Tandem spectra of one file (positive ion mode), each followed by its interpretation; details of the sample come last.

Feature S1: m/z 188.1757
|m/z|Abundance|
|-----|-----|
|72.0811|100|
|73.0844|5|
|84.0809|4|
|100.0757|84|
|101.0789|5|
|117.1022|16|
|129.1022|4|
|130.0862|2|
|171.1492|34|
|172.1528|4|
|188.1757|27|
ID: Fragments: 171.1492 C9H19N2O+, 117.1022 C5H13N2O+, 100.0757 C5H10NO+, 72.0811 C4H10N+. [M+H]+ of N1-Acetylspermidine (C9H21N3O); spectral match. CC(=O)NCCCNCCCCN. Class: Organic acids and derivatives / Carboximidic acids and derivatives. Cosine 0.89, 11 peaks. RT 0.3 min.

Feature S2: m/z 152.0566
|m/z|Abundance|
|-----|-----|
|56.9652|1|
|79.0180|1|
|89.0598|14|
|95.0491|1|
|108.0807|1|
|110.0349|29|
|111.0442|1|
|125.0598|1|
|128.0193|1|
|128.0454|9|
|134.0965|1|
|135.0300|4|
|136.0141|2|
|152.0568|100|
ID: Ion formula C5H6N5O+; adduct and structure open. Confidence 0.97. RT 0.4 min.

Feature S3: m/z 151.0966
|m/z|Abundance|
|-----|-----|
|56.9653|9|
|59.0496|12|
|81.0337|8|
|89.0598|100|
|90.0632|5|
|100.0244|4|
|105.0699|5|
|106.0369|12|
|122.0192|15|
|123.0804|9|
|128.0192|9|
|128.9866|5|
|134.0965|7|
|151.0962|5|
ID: Peaks explained: 89.0598 C4H9O2+, 81.0337 C5H5O+, 59.0496 C3H7O+. C6H15O4+; most likely C6H14O4 as [M+H]+. No structure assigned. Confidence 0.90. RT 0.5 min.
Candidates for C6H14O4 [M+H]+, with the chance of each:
  Triethylene glycol, OCCOCCOCCO: 0.47
  other: 0.53

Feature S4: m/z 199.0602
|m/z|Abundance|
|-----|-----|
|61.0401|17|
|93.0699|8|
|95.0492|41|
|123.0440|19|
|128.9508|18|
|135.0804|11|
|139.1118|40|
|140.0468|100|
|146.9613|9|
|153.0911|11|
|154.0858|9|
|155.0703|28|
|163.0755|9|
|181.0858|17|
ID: Fragment formulas: 155.0703 C8H11O3+, 123.0440 C7H7O2+, 95.0492 C6H7O+. C9H11O5+; most likely C9H10O5 as [M+H]+. No structure assigned. Class: Benzene and substituted derivatives. Confidence 0.94. RT 1.3 min.
Candidates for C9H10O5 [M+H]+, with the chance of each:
  Syringic acid, COc1cc(C(=O)O)cc(OC)c1O: 0.30
  3-Hydroxy-4,5-dimethoxybenzoic acid, COc1cc(C(=O)O)cc(O)c1OC: 0.24
  other: 0.46

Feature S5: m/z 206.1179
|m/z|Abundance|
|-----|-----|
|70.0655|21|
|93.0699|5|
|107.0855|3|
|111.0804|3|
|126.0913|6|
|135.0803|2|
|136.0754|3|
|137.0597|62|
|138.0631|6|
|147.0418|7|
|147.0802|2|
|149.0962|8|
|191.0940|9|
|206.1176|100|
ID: Ion formula C12H16NO2+; adduct and structure open. Confidence 0.97. RT 1.4 min.

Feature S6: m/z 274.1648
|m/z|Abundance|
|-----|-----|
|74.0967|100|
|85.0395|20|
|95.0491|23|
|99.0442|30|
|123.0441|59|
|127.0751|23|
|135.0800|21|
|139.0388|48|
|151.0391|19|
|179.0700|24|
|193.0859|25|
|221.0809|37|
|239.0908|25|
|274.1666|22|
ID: Peaks explained: 139.0388 C7H7O3+, 123.0441 C7H7O2+. Ion formula C13H24NO5+; adduct and structure open. Confidence 0.98. RT 1.5 min.

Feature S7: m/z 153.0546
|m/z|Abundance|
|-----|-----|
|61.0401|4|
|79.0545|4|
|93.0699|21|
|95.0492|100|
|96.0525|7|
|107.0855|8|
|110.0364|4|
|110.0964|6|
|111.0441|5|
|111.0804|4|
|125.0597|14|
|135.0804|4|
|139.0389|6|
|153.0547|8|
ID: Ion formula C8H9O3+; adduct and structure open. Possibly formed in the source. Confidence 1.00. RT 1.7 min.

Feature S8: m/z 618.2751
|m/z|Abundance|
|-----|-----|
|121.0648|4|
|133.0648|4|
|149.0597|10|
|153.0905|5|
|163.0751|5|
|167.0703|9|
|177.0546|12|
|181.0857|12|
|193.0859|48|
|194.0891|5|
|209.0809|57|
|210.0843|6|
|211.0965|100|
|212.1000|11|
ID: Fragments: 211.0965 C11H15O4+, 209.0809 C11H13O4+, 193.0859 C11H13O3+, 177.0546 C10H9O3+. C28H44NO14+; most likely C28H40O14 as [M+NH4]+. No structure assigned. Class: Lignan glycosides. Confidence 0.97. RT 2.0 min.
Candidates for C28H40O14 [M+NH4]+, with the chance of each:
  COc1cc(C(OC2OC(CO)C(O)C(O)C2O)C(CO)Oc2c(OC)cc(CCCO)cc2OC)cc(OC)c1O (in silico): 0.06
  COc1cc(CCCO)cc(OC)c1OC(CO)C(O)c1cc(OC)c(OC2OC(CO)C(O)C(O)C2O)c(OC)c1 (in silico): 0.04
  COc1cc(C(O)C(COC2OC(CO)C(O)C(O)C2O)Oc2c(OC)cc(CCCO)cc2OC)cc(OC)c1O (in silico): 0.03
  other: 0.87

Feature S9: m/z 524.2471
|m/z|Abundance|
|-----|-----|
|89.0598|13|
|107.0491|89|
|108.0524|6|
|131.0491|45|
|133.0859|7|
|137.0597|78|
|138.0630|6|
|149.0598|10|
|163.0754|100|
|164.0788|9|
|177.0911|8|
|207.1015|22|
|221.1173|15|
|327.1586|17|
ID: C26H38NO10+; most likely C26H34O10 as [M+NH4]+. No structure assigned. Confidence 0.99. RT 2.4 min.

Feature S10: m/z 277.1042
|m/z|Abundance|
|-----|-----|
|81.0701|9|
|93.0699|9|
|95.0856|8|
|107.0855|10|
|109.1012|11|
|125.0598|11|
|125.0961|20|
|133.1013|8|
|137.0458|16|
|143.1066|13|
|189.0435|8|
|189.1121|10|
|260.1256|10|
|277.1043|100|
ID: C13H18NaO5+; most likely C13H18O5 as [M+Na]+. No structure assigned. Confidence 0.93. RT 2.6 min.

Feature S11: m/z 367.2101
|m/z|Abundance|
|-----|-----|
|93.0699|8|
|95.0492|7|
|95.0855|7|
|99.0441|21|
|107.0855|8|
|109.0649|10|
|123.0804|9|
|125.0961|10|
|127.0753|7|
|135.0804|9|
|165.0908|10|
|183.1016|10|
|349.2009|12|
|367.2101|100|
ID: Ion formula C20H31O6+; adduct and structure open. Confidence 0.97. RT 2.6 min.

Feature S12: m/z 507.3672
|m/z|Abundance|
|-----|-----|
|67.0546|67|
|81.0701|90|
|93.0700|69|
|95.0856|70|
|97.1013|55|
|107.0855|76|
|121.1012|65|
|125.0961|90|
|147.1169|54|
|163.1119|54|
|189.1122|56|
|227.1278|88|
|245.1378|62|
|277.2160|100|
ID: Ion formula C30H51O6+; adduct and structure open. Confidence 0.98. RT 3.0 min.

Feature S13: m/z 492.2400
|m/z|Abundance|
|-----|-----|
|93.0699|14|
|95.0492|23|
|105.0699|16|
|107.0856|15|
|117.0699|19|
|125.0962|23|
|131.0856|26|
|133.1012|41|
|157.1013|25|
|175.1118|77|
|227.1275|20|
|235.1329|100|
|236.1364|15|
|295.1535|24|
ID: Assigned ions: 235.1329 C14H19O3+, 175.1118 C12H15O+, 133.1012 C10H13+. C22H38NO11+; most likely C22H34O11 as [M+NH4]+. No structure assigned. Confidence 0.95. RT 3.1 min.

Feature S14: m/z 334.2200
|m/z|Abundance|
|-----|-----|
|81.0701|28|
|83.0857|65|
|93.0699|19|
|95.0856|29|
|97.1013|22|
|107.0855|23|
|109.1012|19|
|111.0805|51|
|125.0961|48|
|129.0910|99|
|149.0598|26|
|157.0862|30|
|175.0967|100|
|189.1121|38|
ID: Main product ions: 189.1121 C9H17O4+, 175.0967 C8H15O4+, 129.0910 C7H13O2+, 125.0961 C8H13O+, 111.0805 C7H11O+, 83.0857 C6H11+. C16H32NO6+; most likely C16H28O6 as [M+NH4]+. No structure assigned. Confidence 0.98. RT 3.2 min.

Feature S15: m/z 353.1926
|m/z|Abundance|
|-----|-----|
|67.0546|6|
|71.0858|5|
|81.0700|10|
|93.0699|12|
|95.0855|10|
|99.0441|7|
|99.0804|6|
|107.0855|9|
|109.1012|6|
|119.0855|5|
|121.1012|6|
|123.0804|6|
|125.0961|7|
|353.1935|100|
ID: Ion formula C17H30NaO6+; adduct and structure open. This ion alone may not settle the call. Confidence 0.93. RT 3.4 min.

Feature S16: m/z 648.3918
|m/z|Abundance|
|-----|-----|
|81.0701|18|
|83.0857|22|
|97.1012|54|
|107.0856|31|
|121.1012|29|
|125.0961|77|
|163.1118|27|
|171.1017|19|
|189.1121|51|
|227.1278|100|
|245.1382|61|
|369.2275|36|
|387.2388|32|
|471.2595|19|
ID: Main product ions: 245.1382 C12H21O5+, 227.1278 C12H19O4+, 125.0961 C8H13O+, 97.1012 C7H13+. C32H58NO12+; most likely C32H54O12 as [M+NH4]+. No structure assigned. Confidence 0.93. RT 3.6 min.

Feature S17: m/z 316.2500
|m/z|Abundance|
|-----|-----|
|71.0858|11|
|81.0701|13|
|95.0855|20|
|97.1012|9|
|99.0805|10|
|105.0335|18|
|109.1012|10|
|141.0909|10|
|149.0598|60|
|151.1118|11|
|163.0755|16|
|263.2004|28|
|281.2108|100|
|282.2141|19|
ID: Fragments: 281.2108 C17H29O3+, 263.2004 C17H27O2+, 149.0598 C9H9O2+, 95.0855 C7H11+. C17H34NO4+; most likely C17H30O4 as [M+NH4]+. No structure assigned. Confidence 0.99. RT 3.8 min.

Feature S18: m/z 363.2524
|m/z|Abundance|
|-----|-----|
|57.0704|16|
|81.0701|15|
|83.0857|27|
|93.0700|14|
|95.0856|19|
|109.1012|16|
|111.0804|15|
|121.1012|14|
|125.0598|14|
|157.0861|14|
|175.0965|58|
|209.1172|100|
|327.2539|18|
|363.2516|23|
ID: Ion formula C22H35O4+; adduct and structure open. Confidence 1.00. RT 4.0 min.

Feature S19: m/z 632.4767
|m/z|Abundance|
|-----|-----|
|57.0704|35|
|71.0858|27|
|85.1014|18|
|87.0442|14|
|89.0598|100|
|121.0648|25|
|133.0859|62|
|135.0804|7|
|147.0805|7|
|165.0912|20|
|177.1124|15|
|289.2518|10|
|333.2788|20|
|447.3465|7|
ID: C34H66NO9+; most likely C34H62O9 as [M+NH4]+. No structure assigned. Confidence 0.98. RT 5.0 min.

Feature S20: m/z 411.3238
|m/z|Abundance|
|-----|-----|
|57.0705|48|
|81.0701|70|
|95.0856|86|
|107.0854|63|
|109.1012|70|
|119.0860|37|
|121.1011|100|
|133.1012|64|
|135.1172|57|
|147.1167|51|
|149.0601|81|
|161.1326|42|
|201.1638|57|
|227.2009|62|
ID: Ion formula C28H43O2+; adduct and structure open. Confidence 1.00. RT 5.3 min.

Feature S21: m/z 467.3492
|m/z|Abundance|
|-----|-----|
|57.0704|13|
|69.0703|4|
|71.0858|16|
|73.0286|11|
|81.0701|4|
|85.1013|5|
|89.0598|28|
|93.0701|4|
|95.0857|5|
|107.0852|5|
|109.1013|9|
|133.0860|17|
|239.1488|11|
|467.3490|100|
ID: Ion formula C29H48NaO3+; adduct and structure open. This ion alone may not settle the call. Confidence 0.91. RT 5.4 min.

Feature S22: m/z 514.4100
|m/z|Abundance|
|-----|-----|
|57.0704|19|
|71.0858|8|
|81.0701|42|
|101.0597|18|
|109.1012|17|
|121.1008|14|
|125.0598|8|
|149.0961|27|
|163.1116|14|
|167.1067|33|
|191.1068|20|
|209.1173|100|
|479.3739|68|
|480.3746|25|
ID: C29H56NO6+; most likely C29H52O6 as [M+NH4]+. No structure assigned. Confidence 0.96. RT 5.6 min.

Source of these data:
Species: Homo sapiens
Acquired on: Q Exactive
Run details: method: C18 reverse phase, positive ESI, Q Exactive; material: oral cavity swab; time: day 6; extract: ethanol-water (9:1)
Keywords: SEED, untargeted metabolomics, fecal
